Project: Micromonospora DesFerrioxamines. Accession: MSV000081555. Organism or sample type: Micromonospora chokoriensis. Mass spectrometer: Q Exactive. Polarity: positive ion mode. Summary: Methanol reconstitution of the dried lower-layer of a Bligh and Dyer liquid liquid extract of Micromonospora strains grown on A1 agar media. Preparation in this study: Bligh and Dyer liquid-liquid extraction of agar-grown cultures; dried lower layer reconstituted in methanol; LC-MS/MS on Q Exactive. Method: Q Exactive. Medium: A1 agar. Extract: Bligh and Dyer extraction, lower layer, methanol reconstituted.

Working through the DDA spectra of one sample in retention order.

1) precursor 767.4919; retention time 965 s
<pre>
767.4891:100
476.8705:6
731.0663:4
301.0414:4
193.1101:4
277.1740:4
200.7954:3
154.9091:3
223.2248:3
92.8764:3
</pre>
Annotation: Not annotated.

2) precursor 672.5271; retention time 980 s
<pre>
89.0597:100 (C4H9O2+)
133.0860:87 (C6H13O3+)
177.1122:23 (C8H17O4+)
459.2809:11 (C20H43O11+)
87.0441:7 (C4H7O2+)
221.1389:4 (C10H21O5+)
</pre>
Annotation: Ion C34H74NO11+, likely [M+NH4]+ of C34H70O11; structure open. Class: Organooxygen compounds.
Structure candidates for C34H70O11 [M+NH4]+, most likely first: 0.28 CCCCCCCCCCCCCCOCCOCCOCCOCCOCCOCCOCCOCCOCCOCCO; 0.05 CCCCCCCCCCCCC(C)OCCOCCOCCOCCOCCOCCOCCOCCOCCOCCO (in silico); 0.67 something else

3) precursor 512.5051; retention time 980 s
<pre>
512.5036:100 (C32H66NO3+ precursor)
256.2632:33 (C16H34NO+)
283.2629:27 (C18H35O2+)
228.2320:3 (C14H30NO+)
311.2940:3 (C20H39O2+)
89.0596:3
257.2669:2
133.0859:2
327.2011:2
</pre>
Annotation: Composition C32H66NO3+; not identified further.

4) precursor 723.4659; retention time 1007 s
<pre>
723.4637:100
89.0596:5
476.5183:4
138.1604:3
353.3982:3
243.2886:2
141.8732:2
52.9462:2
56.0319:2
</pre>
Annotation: Unknown.

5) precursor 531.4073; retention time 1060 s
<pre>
105.0005:100 (C3H5O2S+)
73.0284:15 (C3H5O2+)
71.0856:11 (C5H11+)
57.0702:9
85.1011:8 (C6H13+)
97.1012:8 (C7H13+)
345.2087:7 (C18H33O4S+ loss of C12H26O)
69.0699:6
111.1168:5 (C8H15+)
</pre>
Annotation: [M+H]+ of C30H58O5S; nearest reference CCCCCCCCCCCCOC(=O)CCSCCC(=O)OCCCCCCC(O)CCCCC, or a close isomer. Chain isomers are possible. Compound class: Organic acids and derivatives / Carboxylic acids and derivatives.

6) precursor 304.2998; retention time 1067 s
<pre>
304.2996:100 (C21H38N+ precursor)
212.2372:7 (C14H30N+ loss of C7H8)
91.0542:6 (C7H7+)
58.0653:1 (C3H8N+)
</pre>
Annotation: [M]+ of C21H38N: Benzododecinium, CCCCCCCCCCCC[N+](C)(C)Cc1ccccc1, or an isomer much like it. Class: Benzene and substituted derivatives.
Structure candidates for C21H38N [M]+, most likely first: 0.48 Benzododecinium, CCCCCCCCCCCC[N+](C)(C)Cc1ccccc1; 0.52 something else
